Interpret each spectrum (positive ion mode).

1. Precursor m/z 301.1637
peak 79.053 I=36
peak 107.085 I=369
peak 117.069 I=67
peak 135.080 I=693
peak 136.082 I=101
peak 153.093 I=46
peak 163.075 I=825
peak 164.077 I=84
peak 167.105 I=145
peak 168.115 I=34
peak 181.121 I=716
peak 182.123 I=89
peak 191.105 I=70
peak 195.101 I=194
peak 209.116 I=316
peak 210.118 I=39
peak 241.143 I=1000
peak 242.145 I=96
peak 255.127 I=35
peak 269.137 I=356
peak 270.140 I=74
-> Ion C15H25O6+, likely [M+H]+ of C15H24O6; structure open. (p = 0.97). It comes off at 341 s.
Annotated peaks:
107.085 C8H11+
117.069 C9H9+
135.080 C9H11O+
163.075 C10H11O2+
167.105 C10H15O2+
181.121 C11H17O2+
191.105 C12H15O2+
195.101 C11H15O3+
209.116 C12H17O3+ loss of C3H8O3
241.143 C13H21O4+ loss of C2H4O2
269.137 C14H21O5+ loss of CH4O

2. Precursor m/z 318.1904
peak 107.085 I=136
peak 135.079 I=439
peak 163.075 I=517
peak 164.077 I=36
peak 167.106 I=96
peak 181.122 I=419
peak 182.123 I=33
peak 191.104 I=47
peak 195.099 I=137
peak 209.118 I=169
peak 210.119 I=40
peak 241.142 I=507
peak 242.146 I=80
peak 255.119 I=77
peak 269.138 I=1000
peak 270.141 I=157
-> Ion C15H28NO6+, likely [M+NH4]+ of C15H24O6; structure open. (p = 0.96). It comes off at 342 s.
Annotated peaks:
107.085 C8H11+
135.079 C9H11O+
163.075 C10H11O2+
167.106 C10H15O2+
181.122 C11H17O2+
191.104 C12H15O2+
209.118 C12H17O3+
241.142 C13H21O4+ loss of C2H7NO2
255.119 C13H19O5+ loss of C2H9NO
269.138 C14H21O5+ loss of CH7NO

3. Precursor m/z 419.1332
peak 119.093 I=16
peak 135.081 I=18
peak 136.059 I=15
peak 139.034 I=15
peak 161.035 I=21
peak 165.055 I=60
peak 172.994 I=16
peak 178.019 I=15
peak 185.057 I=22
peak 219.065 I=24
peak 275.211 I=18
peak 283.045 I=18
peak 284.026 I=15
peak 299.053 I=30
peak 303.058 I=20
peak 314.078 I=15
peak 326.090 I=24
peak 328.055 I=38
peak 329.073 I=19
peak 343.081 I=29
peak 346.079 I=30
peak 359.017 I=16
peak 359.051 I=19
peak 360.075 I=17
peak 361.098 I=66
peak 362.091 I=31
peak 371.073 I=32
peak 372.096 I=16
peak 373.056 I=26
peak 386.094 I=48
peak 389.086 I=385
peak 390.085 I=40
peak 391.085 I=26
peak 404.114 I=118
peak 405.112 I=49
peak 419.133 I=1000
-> Ion C21H23O9+, likely [M+H]+ of C21H22O9; structure open. Class: Flavonoids. (p = 0.90). It comes off at 342 s.
Chance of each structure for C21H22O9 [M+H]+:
9% Natsudaidain, COc1ccc(-c2oc3c(OC)c(OC)c(OC)c(OC)c3c(=O)c2O)cc1OC
8% 8-Hydroxy-3,5,7,3',4',5'-hexamethoxyflavone, COc1cc(-c2oc3c(O)c(OC)cc(OC)c3c(=O)c2OC)cc(OC)c1OC
4% Gardenin A, COc1cc(-c2cc(=O)c3c(O)c(OC)c(OC)c(OC)c3o2)cc(OC)c1OC
3% COc1cc(-c2oc3c(OC)cc(OC)c(O)c3c(=O)c2OC)cc(OC)c1OC
76% something else
Annotated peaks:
135.081 C9H11O+
165.055 C9H9O3+
185.057 C12H9O2+
219.065 C12H11O4+
283.045 C12H11O8+
299.053 C16H11O6+
343.081 C18H15O7+ loss of C3H8O2
371.073 C19H15O8+ loss of C2H8O
389.086 C19H17O9+ loss of C2H6
419.133 C21H23O9+ (precursor)

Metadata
Sample origin: Citrus sinensis
Acquired on: maXis 4G
Run details: extract: ethanol (100%); material: leaf
Project: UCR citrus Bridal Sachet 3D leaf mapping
Keywords: citrus, orange, HLB, greening, leaf
Accession: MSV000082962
